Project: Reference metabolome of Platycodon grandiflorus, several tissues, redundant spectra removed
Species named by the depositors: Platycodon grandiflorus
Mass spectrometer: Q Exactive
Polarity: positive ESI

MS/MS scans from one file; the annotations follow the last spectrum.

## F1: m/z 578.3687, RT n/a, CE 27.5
81.071  18.1 C6H9+
86.097  24.3
93.071  16.6 C7H9+
95.086  29.0 C7H11+
104.107  100.0
105.070  17.3 C8H9+
107.086  24.8 C8H11+
109.102  14.2 C8H13+
119.086  43.5 C9H11+
121.102  27.3 C9H13+
123.117  16.7 C9H15+
133.101  15.5 C10H13+
145.101  22.1 C11H13+
147.117  12.9 C11H15+
149.133  26.5 C11H17+
159.117  21.0 C12H15+
187.112  27.4 C13H15O+
189.091  19.3 C12H13O2+
189.127  12.3 C13H17O+
189.164  31.6 C14H21+
191.180  16.9 C14H23+
203.143  34.2 C14H19O+
229.123  32.1 C15H17O2+
231.138  17.0 C15H19O2+
247.133  21.0 C15H19O3+
437.306  12.7 C29H41O3+
455.316  37.4 C29H43O4+
515.339  21.1 C31H47O6+
## F2: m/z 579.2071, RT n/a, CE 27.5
117.070  5.6 C9H9+
123.044  6.5 C7H7O2+
145.065  9.2 C10H9O+
155.060  4.0
167.070  100.0 C9H11O3+
173.060  19.0 C11H9O2+
181.050  22.9 C9H9O4+
205.086  4.0 C12H13O3+
233.081  5.1 C13H13O4+
235.096  4.2 C13H15O4+
387.144  16.1 C21H23O7+
417.155  11.3 C22H25O8+
579.207  31.9 precursor
## F3: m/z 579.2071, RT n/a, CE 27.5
117.070  5.8 C9H9+
123.044  5.8 C7H7O2+
145.065  9.3 C10H9O+
167.070  100.0 C9H11O3+
173.060  20.1 C11H9O2+
181.050  21.7 C9H9O4+
205.086  4.3 C12H13O3+
233.081  4.9 C13H13O4+
235.096  4.4 C13H15O4+
387.144  18.5 C21H23O7+
417.154  11.5 C22H25O8+
579.207  39.8 precursor
## F4: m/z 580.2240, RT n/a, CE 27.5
67.055  7.5 C5H7+
69.034  8.1 C4H5O+
70.066  7.9
79.055  10.1 C6H7+
85.029  8.9 C4H5O2+
99.045  10.0 C5H7O2+
105.070  17.1 C8H9+
107.050  13.1 C7H7O+
109.102  18.0 C8H13+
119.086  9.8 C9H11+
120.081  8.7
133.101  13.8 C10H13+
137.096  25.0 C9H13O+
147.080  7.2 C10H11O+
153.019  10.5 C7H5O4+
161.096  46.9 C11H13O+
165.091  32.9 C10H13O2+
167.071  18.5 C9H11O3+
189.091  10.8 C12H13O2+
203.180  8.1 C15H23+
207.102  46.8 C12H15O3+
225.112  22.5 C12H17O4+
271.060  60.0 C15H11O5+
272.063  74.6
287.055  100.0 C15H11O6+
365.124  8.5
383.133  6.9
548.163  23.1
## F5: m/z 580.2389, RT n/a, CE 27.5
85.029  10.0 C4H5O2+
105.071  16.0 C8H9+
131.049  5.5 C9H7O+
133.065  14.0 C9H9O+
137.060  58.8 C8H9O2+
161.060  100.0 C10H9O2+
199.075  17.0 C13H11O2+
202.078  9.1
203.086  19.4 C16H11+
219.080  9.1 C16H11O+
220.089  10.4 C16H12O+•
231.080  34.8 C17H11O+
232.088  7.7
234.068  5.6
237.092  5.9 C16H13O2+
247.076  7.3 C17H11O2+
248.083  21.1 C17H12O2+•
259.076  32.5 C18H11O2+
260.083  27.9 C18H12O2+•
263.107  18.2 C18H15O2+
265.086  6.4 C17H13O3+
276.078  15.3 C18H12O3+•
291.101  91.4 C19H15O3+
292.105  10.7
309.112  66.8 C19H17O4+
323.128  90.0 C20H19O4+
324.130  7.3
341.138  63.8 C20H21O5+
## F6: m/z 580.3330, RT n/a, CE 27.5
55.055  13.2 C4H7+
67.055  35.6 C5H7+
69.034  14.8 C4H5O+
69.071  16.5 C5H9+
79.055  24.5 C6H7+
81.071  72.1 C6H9+
85.029  46.0 C4H5O2+
91.055  27.1 C7H7+
93.071  45.7 C7H9+
95.086  82.0 C7H11+
97.029  13.6 C5H5O2+
105.070  67.8 C8H9+
107.086  80.7 C8H11+
109.102  57.5 C8H13+
119.086  53.0 C9H11+
121.102  28.8 C9H13+
123.117  16.2 C9H15+
127.039  12.0 C6H7O3+
133.101  35.7 C10H13+
135.117  16.2 C10H15+
145.050  13.1 C6H9O4+
145.101  8.9 C11H13+
147.117  62.1 C11H15+
161.133  21.0 C12H17+
163.148  19.5 C12H19+
175.148  11.2 C13H19+
203.180  100.0 C15H23+
271.060  9.4 C15H11O5+
## F7: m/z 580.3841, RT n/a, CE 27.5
67.055  22.1 C5H7+
69.071  17.8 C5H9+
79.055  16.1 C6H7+
81.071  35.9 C6H9+
91.055  18.8 C7H7+
93.071  37.2 C7H9+
95.086  60.1 C7H11+
105.070  41.4 C8H9+
107.086  59.1 C8H11+
109.102  45.9 C8H13+
119.086  67.8 C9H11+
121.101  55.6 C9H13+
123.117  18.8 C9H15+
133.101  50.5 C10H13+
135.117  48.5 C10H15+
145.101  23.9 C11H13+
147.117  39.9 C11H15+
155.010  17.7
189.164  100.0 C14H21+
203.180  27.2 C15H23+
213.164  20.2 C16H21+
231.174  18.9 C16H23O+
249.185  26.5 C16H25O2+
443.317  18.9 C28H43O4+
457.333  31.9 C29H45O4+
467.320  19.2
485.328  60.0 C30H45O5+
545.348  60.7 C32H49O7+
## F8: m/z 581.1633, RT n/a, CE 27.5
56.966  3.3
297.065  2.3
333.112  2.2 C21H17O4+
495.159  7.2
537.173  54.9 C27H30NaO10+
538.177  3.3
581.163  100.0 precursor
## F9: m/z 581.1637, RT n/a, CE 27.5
81.071  3.5 C6H9+
105.070  2.5 C8H9+
109.102  2.7 C8H13+
121.102  2.4 C9H13+
297.065  3.9
495.155  9.6
537.174  58.5 C27H30NaO10+
538.180  5.5
581.163  100.0 precursor
## F10: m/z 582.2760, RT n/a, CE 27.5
67.055  4.8 C5H7+
69.034  9.4 C4H5O+
79.055  9.4 C6H7+
81.034  5.6 C5H5O+
81.071  100.0 C6H9+
85.029  21.2 C4H5O2+
87.008  11.0 C3H3O3+
95.086  16.6 C7H11+
97.029  10.1 C5H5O2+
105.019  22.8 C3H5O4+
109.029  6.0 C6H5O2+
127.039  19.4 C6H7O3+
137.133  26.0 C10H17+
145.050  8.2 C6H9O4+
231.050  6.8 C9H11O7+
249.061  5.4 C9H13O8+
## F11: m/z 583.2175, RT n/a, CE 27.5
81.034  9.1 C5H5O+
91.055  8.2 C7H7+
105.070  9.2 C8H9+
107.050  12.7 C7H7O+
115.054  11.0 C9H7+
117.070  10.2 C9H9+
122.037  12.8 C7H6O2+•
123.045  6.8 C7H7O2+
133.065  8.0 C9H9O+
137.060  100.0 C8H9O2+
145.065  15.6 C10H9O+
151.039  15.9 C8H7O3+
161.060  13.9 C10H9O2+
167.070  88.1 C9H11O3+
173.060  11.5 C11H9O2+
181.050  15.6 C9H9O4+
191.070  6.4 C11H11O3+
193.086  9.0 C11H13O3+
205.086  14.1 C12H13O3+
207.065  9.5 C11H11O4+
217.086  8.5 C13H13O3+
235.096  17.6 C13H15O4+
329.102  16.4 C18H17O6+
411.142  7.1
459.165  23.7 C24H27O9+
547.193  7.4
553.204  7.7
565.207  17.7 C31H33O10+
## F12: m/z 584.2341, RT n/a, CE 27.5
79.055  8.6 C6H7+
85.029  13.3 C4H5O2+
91.055  9.0 C7H7+
103.055  15.1 C8H7+
105.070  18.6 C8H9+
106.042  20.7 C7H6O+•
107.050  10.9 C7H7O+
121.065  14.1 C8H9O+
131.049  16.4 C9H7O+
132.057  5.9
133.065  24.6 C9H9O+
135.044  9.1 C8H7O2+
149.060  38.4 C9H9O2+
161.060  38.6 C10H9O2+
163.039  6.7 C9H7O3+
167.070  14.7 C9H11O3+
177.055  100.0 C10H9O3+
179.070  9.4 C10H11O3+
191.070  9.7 C11H11O3+
192.078  15.3 C11H12O3+•
193.050  6.8 C10H9O4+
193.086  34.7 C11H13O3+
195.065  10.7 C10H11O4+
207.065  12.7 C11H11O4+
215.070  7.5 C13H11O3+
225.076  9.0 C11H13O5+
369.134  11.2
387.144  6.1 C21H23O7+
## F13: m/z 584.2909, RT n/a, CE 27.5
69.034  19.8 C4H5O+
70.066  18.4
81.034  44.1 C5H5O+
81.071  25.0 C6H9+
85.029  52.4 C4H5O2+
91.055  29.7 C7H7+
93.071  28.5 C7H9+
95.050  68.1 C6H7O+
95.086  24.5 C7H11+
97.029  20.5 C5H5O2+
105.070  42.1 C8H9+
107.086  29.8 C8H11+
119.086  43.0 C9H11+
121.101  34.6 C9H13+
127.039  18.3 C6H7O3+
131.086  70.5 C10H11+
133.101  29.4 C10H13+
145.101  17.4 C11H13+
147.117  64.2 C11H15+
149.096  37.7 C10H13O+
151.076  18.7 C9H11O2+
159.117  24.7 C12H15+
163.039  23.6 C9H7O3+
171.117  27.8 C13H15+
189.127  59.8 C13H17O+
207.138  100.0 C13H19O2+
225.149  77.5 C13H21O3+
243.159  41.4 C13H23O4+
## F14: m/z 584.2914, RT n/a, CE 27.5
55.055  10.5 C4H7+
59.050  16.8 C3H7O+
67.055  11.7 C5H7+
69.034  17.0 C4H5O+
69.061  21.0
69.071  80.4 C5H9+
81.034  15.7 C5H5O+
81.071  13.8 C6H9+
85.029  47.1 C4H5O2+
86.061  13.6
87.008  13.1 C3H3O3+
97.029  16.6 C5H5O2+
99.045  7.9 C5H7O2+
105.019  9.6 C3H5O4+
109.029  16.0 C6H5O2+
109.102  19.6 C8H13+
111.117  95.4 C8H15+
116.107  23.1
127.039  24.7 C6H7O3+
127.112  12.7 C8H15O+
129.128  84.2 C8H17O+
137.060  8.0 C8H9O2+
142.123  83.9
145.050  12.5 C6H9O4+
215.164  100.0 C12H23O3+
301.202  8.8 C16H29O5+
324.217  31.0 C18H30NO4+
486.270  64.4 C24H40NO9+
## F15: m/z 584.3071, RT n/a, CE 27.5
81.034  13.1 C5H5O+
81.071  19.2 C6H9+
85.029  31.8 C4H5O2+
87.008  16.2 C3H3O3+
91.055  12.5 C7H7+
93.070  18.9 C7H9+
95.086  20.1 C7H11+
97.029  13.9 C5H5O2+
105.019  13.6 C3H5O4+
105.070  32.4 C8H9+
107.086  26.0 C8H11+
109.029  15.2 C6H5O2+
109.102  25.9 C8H13+
119.086  41.8 C9H11+
121.101  16.0 C9H13+
127.039  26.9 C6H7O3+
131.086  14.9 C10H11+
133.101  16.3 C10H13+
145.050  13.6 C6H9O4+
145.101  26.3 C11H13+
147.117  27.7 C11H15+
159.117  15.0 C12H15+
161.133  17.9 C12H17+
199.148  18.8 C15H19+
255.211  92.7 C19H27+
283.206  18.6 C20H27O+
301.216  100.0 C20H29O2+
319.227  21.7 C20H31O3+
## F16: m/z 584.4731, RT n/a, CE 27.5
57.071  32.7 C4H9+
69.068  7.1
69.071  6.5
71.086  26.6 C5H11+
73.066  7.2 C4H9O+
83.086  4.8 C6H11+
85.102  17.8 C6H13+
87.045  4.8 C4H7O2+
89.060  100.0 C4H9O2+
97.102  5.7 C7H13+
117.091  4.0 C6H13O2+
133.086  45.4 C6H13O3+
177.112  18.4 C8H17O4+
311.294  7.0
371.230  6.7
567.443  4.2
## F17: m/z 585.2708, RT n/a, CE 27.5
225.139  5.5 C15H17N2+
237.139  4.9 C16H17N2+
434.208  7.8 C25H28N3O4+
491.246  5.7 C31H31N4O2+
493.224  8.1 C30H29N4O3+
541.282  5.7 C32H37N4O4+
549.250  17.5 C33H33N4O4+
567.260  100.0 C33H35N4O5+
568.264  13.4
## F18: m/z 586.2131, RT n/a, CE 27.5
61.029  4.2 C2H5O2+
69.034  8.7 C4H5O+
81.034  4.4 C5H5O+
85.029  54.9 C4H5O2+
91.055  100.0 C7H7+
97.029  15.6 C5H5O2+
127.039  13.4 C6H7O3+
145.050  20.3 C6H9O4+
163.060  7.3 C6H11O5+
## F19: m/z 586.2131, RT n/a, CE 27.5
85.029  6.7 C4H5O2+
91.055  100.0 C7H7+
## F20: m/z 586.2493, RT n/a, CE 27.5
70.066  52.3
72.082  18.0
85.029  19.5 C4H5O2+
86.097  23.4
91.055  22.0 C7H7+
103.055  24.0 C8H7+
131.049  55.2 C9H7O+
137.060  100.0 C8H9O2+
149.059  19.3 C9H9O2+
161.060  28.0 C10H9O2+
163.075  23.2 C10H11O2+
167.070  53.1 C9H11O3+
173.060  19.6 C11H9O2+
175.075  32.2 C11H11O2+
187.075  23.7 C12H11O2+
193.050  35.2 C10H9O4+
205.085  26.8
209.081  36.1 C11H13O4+
217.086  57.1 C13H13O3+
235.097  23.5 C13H15O4+
247.097  18.9 C14H15O4+
279.064  20.4
280.068  19.6 C9H14NO9+
303.064  21.0
304.066  20.4 C11H14NO9+
341.138  22.4
353.139  53.3
371.149  67.2
## F21: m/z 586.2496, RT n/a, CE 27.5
167.070  100.0 C9H11O3+
193.086  4.7 C11H13O3+
211.097  9.6 C11H15O4+
## F22: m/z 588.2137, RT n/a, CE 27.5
71.050  16.1 C4H7O+
83.050  8.2 C5H7O+
85.029  100.0 C4H5O2+
111.045  7.6 C6H7O2+
127.039  24.7 C6H7O3+
129.055  5.5 C6H9O3+
141.018  24.8 C6H5O4+
201.039  18.0 C8H9O6+
261.060  33.1 C10H13O8+

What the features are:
F1 (578.3687): The ion is C32H52NO8+. (p = 0.99)
F2 (579.2071): The ion is C28H35O13+. Likely class: Lignan glycosides.
F3 (579.2071): The ion is C28H35O13+. Likely class: Lignan glycosides.
F4 (580.2240): Ion formula probably C24H38NO15+. (p = 0.57)
F5 (580.2389): C28H38NO12+; most likely C28H34O12 as [M+NH4]+. No structure assigned.
F6 (580.3330): C27H50NO12+; most likely C27H46O12 as [M+NH4]+. No structure assigned. Likely class: Prenol lipids.
F7 (580.3841): C32H54NO8+; most likely C32H50O8 as [M+NH4]+. No structure assigned. (p = 0.98)
F8 (581.1633): C28H30NaO12+; most likely C28H30O12 as [M+Na]+. No structure assigned. (p = 0.92)
F9 (581.1637): C28H30NaO12+; most likely C28H30O12 as [M+Na]+. No structure assigned. (p = 0.91)
F10 (582.2760): C25H44NO14+; most likely C25H40O14 as [M+NH4]+. No structure assigned. (p = 0.97)
F11 (583.2175): The ion is C31H35O11+.
F12 (584.2341): C27H38NO13+; most likely C27H34O13 as [M+NH4]+. No structure assigned. (p = 0.95).
Ranked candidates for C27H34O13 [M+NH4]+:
- COc1cc(C=CCO)cc2c1OC(CO)C(c1cc(OC)c(OC3OC(CO)C(O)C(O)C3O)c(OC)c1)O2 (in silico): 0.15
- not listed: 0.85
F13 (584.2909): C25H46NO14+; most likely C25H42O14 as [M+NH4]+. No structure assigned. (p = 0.99)
F14 (584.2914): The ion is C25H46NO14+. (p = 0.93)
F15 (584.3071): C29H46NO11+; most likely C29H42O11 as [M+NH4]+. No structure assigned. Likely class: Prenol lipids.
F16 (584.4731): C30H66NO9+; most likely C30H62O9 as [M+NH4]+. No structure assigned. Likely class: Organooxygen compounds. (p = 0.95).
Ranked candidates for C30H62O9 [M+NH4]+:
- CCCCCCCCCCCCCCOCCOCCOCCOCCOCCOCCOCCOCCO: 0.50
- not listed: 0.50
F17 (585.2708): C33H37N4O6+; most likely C33H36N4O6 as [M+H]+. No structure assigned. Likely class: Tetrapyrroles and derivatives. (p = 0.95)
F18 (586.2131): C26H36NO14+; most likely C26H32O14 as [M+NH4]+. No structure assigned.
F19 (586.2131): C26H36NO14+; most likely C26H32O14 as [M+NH4]+. No structure assigned.
F20 (586.2493): The ion is C27H40NO13+. Likely class: Lignan glycosides. (p = 1.00)
F21 (586.2496): Ion formula probably C27H40NO13+. (p = 0.81)
F22 (588.2137): C22H38NO17+; most likely C22H34O17 as [M+NH4]+. No structure assigned. (p = 0.99)
